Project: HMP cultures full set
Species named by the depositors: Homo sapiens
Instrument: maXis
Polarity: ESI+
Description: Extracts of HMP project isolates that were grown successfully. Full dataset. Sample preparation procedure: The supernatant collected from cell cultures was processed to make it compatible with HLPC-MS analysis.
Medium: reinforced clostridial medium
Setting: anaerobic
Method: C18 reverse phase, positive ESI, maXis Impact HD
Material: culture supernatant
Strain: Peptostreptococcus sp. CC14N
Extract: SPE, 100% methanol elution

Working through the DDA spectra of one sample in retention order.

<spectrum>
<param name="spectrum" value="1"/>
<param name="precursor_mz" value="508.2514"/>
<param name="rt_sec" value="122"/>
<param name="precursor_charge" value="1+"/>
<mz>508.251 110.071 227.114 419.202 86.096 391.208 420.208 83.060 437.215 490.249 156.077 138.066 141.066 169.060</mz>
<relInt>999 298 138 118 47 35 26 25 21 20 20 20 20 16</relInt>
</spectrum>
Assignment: Likely formula C22H33N7O7 ([M+H]+, ion C22H34N7O7+).
Peak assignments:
508.251 = precursor
437.215 = C19H29N6O6+ (loss of C3H5NO)
419.202 = C19H27N6O5+ (loss of C3H7NO2)
391.208 = C18H27N6O4+
227.114 = C9H15N4O3+
169.060 = C7H9N2O3+
156.077 = C6H10N3O2+
141.066 = C6H9N2O2+
138.066 = C6H8N3O+
110.071 = C5H8N3+
86.096 = C5H12N+
83.060 = C4H7N2+
Possible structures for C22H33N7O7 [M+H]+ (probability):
21% CCC(C)C(NC(=O)CNC(=O)C1CCC(=O)N1)C(=O)NC(Cc1cnc[nH]1)C(=O)NC(C)C(=O)O (in silico)
79% other

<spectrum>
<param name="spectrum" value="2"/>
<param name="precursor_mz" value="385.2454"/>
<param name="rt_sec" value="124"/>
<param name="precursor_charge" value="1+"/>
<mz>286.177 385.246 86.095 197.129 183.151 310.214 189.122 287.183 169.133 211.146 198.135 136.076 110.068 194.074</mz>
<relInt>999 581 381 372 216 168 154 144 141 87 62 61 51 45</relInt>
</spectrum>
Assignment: Likely formula C18H32N4O5 ([M+H]+, ion C18H33N4O5+). Likely class: Polypeptides.
Peak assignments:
385.246 = precursor
286.177 = C13H24N3O4+ (loss of C5H9NO)
197.129 = C10H17N2O2+
189.122 = C8H17N2O3+
169.133 = C9H17N2O+
136.076 = C8H10NO+
86.095 = C5H12N+
Possible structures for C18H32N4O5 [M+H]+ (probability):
15% CC(C)CC(NC(=O)C1CCCN1C(=O)C(N)C(C)C)C(=O)NCC(=O)O (in silico)
4% CCC(C)C(NC(=O)C1CCCN1C(=O)C(N)C(C)C)C(=O)NCC(=O)O (in silico)
81% other

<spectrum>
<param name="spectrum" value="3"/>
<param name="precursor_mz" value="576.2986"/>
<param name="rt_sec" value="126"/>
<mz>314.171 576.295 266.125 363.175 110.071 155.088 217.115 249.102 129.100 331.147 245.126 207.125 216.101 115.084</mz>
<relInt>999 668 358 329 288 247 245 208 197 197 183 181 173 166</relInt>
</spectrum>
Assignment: Unassigned.

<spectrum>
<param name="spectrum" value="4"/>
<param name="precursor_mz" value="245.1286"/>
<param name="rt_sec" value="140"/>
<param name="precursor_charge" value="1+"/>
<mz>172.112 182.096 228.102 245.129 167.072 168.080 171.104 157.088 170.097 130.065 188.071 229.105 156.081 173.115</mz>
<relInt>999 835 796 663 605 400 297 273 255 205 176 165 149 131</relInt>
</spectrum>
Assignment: The ion is C14H17N2O2+.
Peak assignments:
245.129 = precursor
228.102 = C14H14NO2+ (loss of NH3)
188.071 = C11H10NO2+ (loss of C3H7N)
182.096 = C13H12N+ (loss of CH5NO2)
172.112 = C12H14N+ (loss of C2H3NO2)
171.104 = C12H13N+•
170.097 = C12H12N+ (loss of C2H5NO2)
168.080 = C12H10N+ (loss of C2H7NO2)
167.072 = C12H9N+•
157.088 = C11H11N+•
156.081 = C11H10N+ (loss of C3H7NO2)
130.065 = C9H8N+

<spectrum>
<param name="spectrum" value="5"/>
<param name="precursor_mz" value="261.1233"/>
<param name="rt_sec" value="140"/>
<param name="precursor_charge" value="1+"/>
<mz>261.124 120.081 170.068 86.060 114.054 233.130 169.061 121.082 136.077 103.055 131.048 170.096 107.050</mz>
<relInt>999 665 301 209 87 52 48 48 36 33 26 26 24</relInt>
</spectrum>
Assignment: C14H16N2O3, [M+H]+: cyclo(Phe-4-Hyp) or an isomer (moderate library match). c1ccccc1CC1NC(=O)C2CC(O)CN2C1=O.
Peak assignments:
261.124 = precursor
233.130 = C13H17N2O2+ (loss of CO)
170.068 = C7H10N2O3+•
131.048 = C9H7O+
120.081 = C8H10N+
114.054 = C5H8NO2+
103.055 = C8H7+

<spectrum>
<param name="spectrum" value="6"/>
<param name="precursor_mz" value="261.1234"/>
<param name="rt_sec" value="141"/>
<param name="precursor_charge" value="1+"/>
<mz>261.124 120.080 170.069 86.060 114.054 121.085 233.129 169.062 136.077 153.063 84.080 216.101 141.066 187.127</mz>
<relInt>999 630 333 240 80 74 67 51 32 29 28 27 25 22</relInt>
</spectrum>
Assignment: Formula C14H16N2O3, ion [M+H]+. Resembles cyclo(Phe-4-Hyp) (c1cccc(CC2NC(=O)C3CC(O)CN3C2=O)c1) but not peak for peak; possibly an isomer.
Peak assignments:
261.124 = precursor
233.129 = C13H17N2O2+ (loss of CO)
170.069 = C7H10N2O3+•
120.080 = C8H10N+
114.054 = C5H8NO2+

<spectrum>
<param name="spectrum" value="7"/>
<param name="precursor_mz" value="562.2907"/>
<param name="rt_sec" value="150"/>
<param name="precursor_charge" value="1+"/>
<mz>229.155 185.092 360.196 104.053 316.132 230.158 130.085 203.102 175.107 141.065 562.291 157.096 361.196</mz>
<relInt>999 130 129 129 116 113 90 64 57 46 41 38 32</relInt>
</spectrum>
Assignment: Likely formula C24H43N5O8S ([M+H]+, ion C24H44N5O8S+).
Peak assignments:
562.291 = precursor
316.132 = C13H22N3O4S+
229.155 = C11H21N2O3+
203.102 = C8H15N2O4+
185.092 = C8H13N2O3+
175.107 = C7H15N2O3+
141.065 = C6H9N2O2+
130.085 = C6H12NO2+
104.053 = C4H10NS+

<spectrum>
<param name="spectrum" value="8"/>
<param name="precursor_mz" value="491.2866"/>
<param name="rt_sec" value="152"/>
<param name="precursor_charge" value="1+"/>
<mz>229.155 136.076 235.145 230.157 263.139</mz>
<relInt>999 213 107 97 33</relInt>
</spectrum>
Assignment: The ion is C25H39N4O6+.
Peak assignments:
235.145 = C13H19N2O2+
229.155 = C11H21N2O3+
136.076 = C8H10NO+

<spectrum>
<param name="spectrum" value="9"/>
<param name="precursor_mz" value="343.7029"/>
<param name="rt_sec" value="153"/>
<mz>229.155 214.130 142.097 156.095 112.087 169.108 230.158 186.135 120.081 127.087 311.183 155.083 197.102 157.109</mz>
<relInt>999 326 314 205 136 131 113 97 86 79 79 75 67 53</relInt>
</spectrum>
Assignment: Not annotated.

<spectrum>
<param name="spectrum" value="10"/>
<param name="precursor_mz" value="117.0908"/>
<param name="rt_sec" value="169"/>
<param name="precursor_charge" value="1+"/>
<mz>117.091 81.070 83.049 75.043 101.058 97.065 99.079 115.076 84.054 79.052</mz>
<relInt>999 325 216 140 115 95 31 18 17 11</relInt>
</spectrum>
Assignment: Likely formula C6H12O2 ([M+H]+, ion C6H13O2+).
Peak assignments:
117.091 = precursor
101.058 = C5H9O2+ (loss of CH4)
99.079 = C6H11O+ (loss of H2O)
83.049 = C5H7O+ (loss of CH6O)
81.070 = C6H9+ (loss of 2 H2O)
75.043 = C3H7O2+ (loss of C3H6)
Possible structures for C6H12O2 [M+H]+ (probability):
23% CCC(C)CC(=O)O
14% hexanoate, CCCCCC(=O)O
14% Methyl isovalerate, COC(=O)CC(C)C
12% 4-Methylvaleric acid, CC(C)CCC(=O)O
6% 2-Methylvaleric Acid, CCCC(C)C(=O)O
31% other

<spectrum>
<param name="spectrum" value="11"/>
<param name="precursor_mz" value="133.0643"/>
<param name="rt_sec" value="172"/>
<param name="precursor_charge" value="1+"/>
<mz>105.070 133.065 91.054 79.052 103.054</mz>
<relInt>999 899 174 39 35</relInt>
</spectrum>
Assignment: The ion is C9H9O+.
Peak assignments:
133.065 = precursor
105.070 = C8H9+ (loss of CO)
91.054 = C7H7+ (loss of C2H2O)

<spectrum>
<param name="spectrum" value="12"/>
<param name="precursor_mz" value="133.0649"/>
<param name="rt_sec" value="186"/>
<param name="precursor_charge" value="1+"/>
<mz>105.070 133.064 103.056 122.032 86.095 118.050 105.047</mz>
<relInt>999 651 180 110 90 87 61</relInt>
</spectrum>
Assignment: The ion is C9H9O+. May be an in-source fragment.
Peak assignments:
133.064 = precursor
105.070 = C8H9+ (loss of CO)

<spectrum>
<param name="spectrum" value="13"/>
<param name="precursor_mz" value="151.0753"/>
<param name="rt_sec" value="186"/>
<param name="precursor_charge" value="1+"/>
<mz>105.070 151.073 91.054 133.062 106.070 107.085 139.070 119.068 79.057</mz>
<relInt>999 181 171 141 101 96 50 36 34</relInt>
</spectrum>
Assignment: Likely formula C9H10O2 ([M+H]+, ion C9H11O2+).
Peak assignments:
151.073 = precursor
107.085 = C8H11+ (loss of CO2)
105.070 = C8H9+ (loss of CH2O2)
91.054 = C7H7+ (loss of C2H4O2)
Possible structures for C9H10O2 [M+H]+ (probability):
30% Hydrocinnamic acid, O=C(O)CCc1ccccc1
5% CC(=O)c1cc(C)ccc1O
65% other

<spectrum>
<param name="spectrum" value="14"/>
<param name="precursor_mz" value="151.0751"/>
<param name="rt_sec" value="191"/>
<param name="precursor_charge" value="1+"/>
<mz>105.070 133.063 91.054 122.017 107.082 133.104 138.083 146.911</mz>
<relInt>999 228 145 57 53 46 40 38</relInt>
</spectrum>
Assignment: Likely formula C9H10O2 ([M+H]+, ion C9H11O2+).
Peak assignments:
105.070 = C8H9+ (loss of CH2O2)
91.054 = C7H7+ (loss of C2H4O2)
Possible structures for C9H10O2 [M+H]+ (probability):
12% 3,5-dimethylbenzoic acid, Cc1cc(C)cc(C(=O)O)c1
5% 3,4-Dimethylbenzoic acid, Cc1ccc(C(=O)O)cc1C
4% 2,4-dimethylbenzoic acid, Cc1ccc(C(=O)O)c(C)c1
79% other

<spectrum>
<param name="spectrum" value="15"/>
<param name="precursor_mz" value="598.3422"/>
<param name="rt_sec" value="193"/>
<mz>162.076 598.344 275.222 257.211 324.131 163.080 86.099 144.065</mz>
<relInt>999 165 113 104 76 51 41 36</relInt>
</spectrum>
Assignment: No annotation.

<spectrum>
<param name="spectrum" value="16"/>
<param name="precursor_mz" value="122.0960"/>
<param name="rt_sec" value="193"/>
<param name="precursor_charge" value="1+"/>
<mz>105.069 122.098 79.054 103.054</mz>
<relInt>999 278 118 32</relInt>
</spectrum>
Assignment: The ion is C8H12N+. Likely class: Benzene and substituted derivatives.
Peak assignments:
105.069 = C8H9+ (loss of NH3)
79.054 = C6H7+ (loss of C2H5N)

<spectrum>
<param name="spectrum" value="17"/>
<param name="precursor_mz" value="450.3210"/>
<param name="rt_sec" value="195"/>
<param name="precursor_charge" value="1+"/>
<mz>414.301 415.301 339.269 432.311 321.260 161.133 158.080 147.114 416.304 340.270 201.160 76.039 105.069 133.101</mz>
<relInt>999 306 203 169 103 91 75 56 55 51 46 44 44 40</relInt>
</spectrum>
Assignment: [M+H]+ of C26H43NO5: Glycoursodeoxycholic acid, CC(CCC(=O)NCC(=O)O)C1CCC2C3C(O)CC4CC(O)CCC4(C)C3CCC12C, or an isomer much like it.
Peak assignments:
432.311 = C26H42NO4+ (loss of H2O)
414.301 = C26H40NO3+ (loss of 2 H2O)
339.269 = C24H35O+
161.133 = C12H17+
158.080 = C7H12NO3+
133.101 = C10H13+
105.069 = C8H9+
76.039 = C2H6NO2+

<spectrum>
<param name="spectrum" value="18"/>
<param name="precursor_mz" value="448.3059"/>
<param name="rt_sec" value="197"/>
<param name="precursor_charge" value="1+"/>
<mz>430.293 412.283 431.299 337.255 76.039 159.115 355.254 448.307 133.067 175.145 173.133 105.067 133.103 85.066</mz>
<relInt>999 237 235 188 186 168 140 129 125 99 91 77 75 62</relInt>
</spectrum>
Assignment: The ion is C26H42NO5+.
Peak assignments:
448.307 = precursor
430.293 = C26H40NO4+ (loss of H2O)
412.283 = C26H38NO3+ (loss of 2 H2O)
173.133 = C13H17+
85.066 = C5H9O+
76.039 = C2H6NO2+

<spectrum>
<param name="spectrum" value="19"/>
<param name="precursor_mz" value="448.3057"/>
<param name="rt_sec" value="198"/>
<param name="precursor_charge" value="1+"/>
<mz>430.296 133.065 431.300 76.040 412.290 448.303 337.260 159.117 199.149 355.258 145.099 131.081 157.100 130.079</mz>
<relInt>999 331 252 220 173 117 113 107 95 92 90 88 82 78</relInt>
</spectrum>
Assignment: The ion is C26H42NO5+.
Peak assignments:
448.303 = precursor
430.296 = C26H40NO4+ (loss of H2O)
337.260 = C20H35NO3+•
199.149 = C15H19+
159.117 = C12H15+
157.100 = C12H13+
133.065 = C9H9O+
76.040 = C2H6NO2+
Possible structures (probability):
7% glycohyocholic acid, CC(CCC(=O)NCC(=O)O)C1CCC2C3C(O)C(O)C4CC(O)CCC4(C)C3CCC12C as [M+H-H2O]+
6% 7-oxo-glycolithocholate, CC(CCC(=O)NCC(=O)O)C1CCC2C3C(=O)CC4CC(O)CCC4(C)C3CCC12C as [M+H]+
87% other

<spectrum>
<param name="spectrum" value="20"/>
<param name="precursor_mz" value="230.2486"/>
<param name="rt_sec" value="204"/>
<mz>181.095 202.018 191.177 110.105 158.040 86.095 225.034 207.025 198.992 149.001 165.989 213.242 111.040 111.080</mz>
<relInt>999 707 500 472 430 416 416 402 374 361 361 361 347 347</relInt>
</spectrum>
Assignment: No annotation.

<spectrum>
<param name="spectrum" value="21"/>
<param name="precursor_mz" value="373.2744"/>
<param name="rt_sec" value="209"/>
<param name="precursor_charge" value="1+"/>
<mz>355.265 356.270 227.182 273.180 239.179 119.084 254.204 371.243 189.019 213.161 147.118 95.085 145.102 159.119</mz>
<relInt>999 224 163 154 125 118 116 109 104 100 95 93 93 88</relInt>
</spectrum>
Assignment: The ion is C24H37O3+. Likely class: Steroids and steroid derivatives.
Peak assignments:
355.265 = C24H35O2+ (loss of H2O)
254.204 = C19H26+•
239.179 = C18H23+
95.085 = C7H11+

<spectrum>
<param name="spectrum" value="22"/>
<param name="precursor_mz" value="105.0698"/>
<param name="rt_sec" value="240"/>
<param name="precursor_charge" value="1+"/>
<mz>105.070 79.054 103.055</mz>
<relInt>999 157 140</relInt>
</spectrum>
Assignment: The ion is C8H9+.
Peak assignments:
105.070 = precursor
79.054 = C6H7+ (loss of C2H2)
Possible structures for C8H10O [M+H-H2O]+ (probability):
25% 1-Phenylethanol, CC(O)c1ccccc1
4% 1-ethenylcyclohexa-2,4-dien-1-ol, C=CC1(O)C=CC=CC1
71% other

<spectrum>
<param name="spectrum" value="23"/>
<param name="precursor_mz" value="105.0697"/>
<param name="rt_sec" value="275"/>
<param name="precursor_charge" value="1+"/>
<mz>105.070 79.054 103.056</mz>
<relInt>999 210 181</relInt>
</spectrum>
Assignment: The ion is C8H9+.
Peak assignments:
105.070 = precursor
79.054 = C6H7+ (loss of C2H2)
Possible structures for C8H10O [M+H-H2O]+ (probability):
25% 1-Phenylethanol, CC(O)c1ccccc1
4% 1-ethenylcyclohexa-2,4-dien-1-ol, C=CC1(O)C=CC=CC1
71% other

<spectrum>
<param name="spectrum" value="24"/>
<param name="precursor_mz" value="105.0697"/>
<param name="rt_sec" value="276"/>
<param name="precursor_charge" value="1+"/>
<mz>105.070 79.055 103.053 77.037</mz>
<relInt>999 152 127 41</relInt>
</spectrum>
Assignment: The ion is C8H9+.
Peak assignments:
105.070 = precursor
79.055 = C6H7+ (loss of C2H2)
77.037 = C6H5+ (loss of C2H4)

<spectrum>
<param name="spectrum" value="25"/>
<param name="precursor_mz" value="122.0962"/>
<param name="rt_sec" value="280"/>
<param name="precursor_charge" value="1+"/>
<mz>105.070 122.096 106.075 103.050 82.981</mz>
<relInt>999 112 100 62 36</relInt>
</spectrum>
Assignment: The ion is C8H12N+.
Peak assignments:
122.096 = precursor
105.070 = C8H9+ (loss of NH3)

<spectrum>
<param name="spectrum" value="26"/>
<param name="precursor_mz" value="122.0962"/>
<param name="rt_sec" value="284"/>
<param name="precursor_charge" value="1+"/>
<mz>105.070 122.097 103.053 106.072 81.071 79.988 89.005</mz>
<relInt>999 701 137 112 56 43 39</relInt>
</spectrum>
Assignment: The ion is C8H12N+.
Peak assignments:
122.097 = precursor
105.070 = C8H9+ (loss of NH3)
81.071 = C6H9+ (loss of C2H3N)

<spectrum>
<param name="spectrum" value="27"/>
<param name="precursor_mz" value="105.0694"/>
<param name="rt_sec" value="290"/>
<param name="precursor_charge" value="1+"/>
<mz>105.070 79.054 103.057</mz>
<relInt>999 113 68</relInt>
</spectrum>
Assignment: The ion is C8H9+.
Peak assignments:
105.070 = precursor
79.054 = C6H7+ (loss of C2H2)
Possible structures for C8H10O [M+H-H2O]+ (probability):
25% 1-Phenylethanol, CC(O)c1ccccc1
4% 1-ethenylcyclohexa-2,4-dien-1-ol, C=CC1(O)C=CC=CC1
71% other

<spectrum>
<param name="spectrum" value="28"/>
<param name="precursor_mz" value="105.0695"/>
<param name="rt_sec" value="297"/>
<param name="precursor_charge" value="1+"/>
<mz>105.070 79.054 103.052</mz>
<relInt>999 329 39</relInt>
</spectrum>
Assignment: The ion is C8H9+.
Peak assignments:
105.070 = precursor
79.054 = C6H7+ (loss of C2H2)

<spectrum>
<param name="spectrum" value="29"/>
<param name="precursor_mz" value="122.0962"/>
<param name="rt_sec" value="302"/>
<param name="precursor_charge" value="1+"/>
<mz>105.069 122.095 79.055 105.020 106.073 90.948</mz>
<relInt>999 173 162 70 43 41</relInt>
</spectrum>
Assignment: The ion is C8H12N+.
Peak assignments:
122.095 = precursor
105.069 = C8H9+ (loss of NH3)
79.055 = C6H7+ (loss of C2H5N)

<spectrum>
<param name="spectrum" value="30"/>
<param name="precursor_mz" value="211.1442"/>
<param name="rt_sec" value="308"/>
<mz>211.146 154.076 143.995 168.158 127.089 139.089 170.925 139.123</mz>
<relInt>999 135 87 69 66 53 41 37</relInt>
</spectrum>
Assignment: No annotation.

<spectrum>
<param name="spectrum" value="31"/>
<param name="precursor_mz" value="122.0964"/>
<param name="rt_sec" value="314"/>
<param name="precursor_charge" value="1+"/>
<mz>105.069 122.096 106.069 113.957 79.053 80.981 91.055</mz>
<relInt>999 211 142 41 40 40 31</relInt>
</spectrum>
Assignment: The ion is C8H12N+.
Peak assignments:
122.096 = precursor
105.069 = C8H9+ (loss of NH3)

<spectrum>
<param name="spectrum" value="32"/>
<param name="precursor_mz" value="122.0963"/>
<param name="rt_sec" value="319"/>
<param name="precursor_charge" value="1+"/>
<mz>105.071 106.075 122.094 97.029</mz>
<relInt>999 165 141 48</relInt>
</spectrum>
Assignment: The ion is C8H12N+.
Peak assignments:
105.071 = C8H9+ (loss of NH3)

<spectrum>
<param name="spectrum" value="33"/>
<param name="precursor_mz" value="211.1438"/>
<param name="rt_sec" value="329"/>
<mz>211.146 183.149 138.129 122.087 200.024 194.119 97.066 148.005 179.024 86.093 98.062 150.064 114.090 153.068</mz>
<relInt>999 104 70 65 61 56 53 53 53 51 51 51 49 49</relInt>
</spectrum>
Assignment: Unknown.
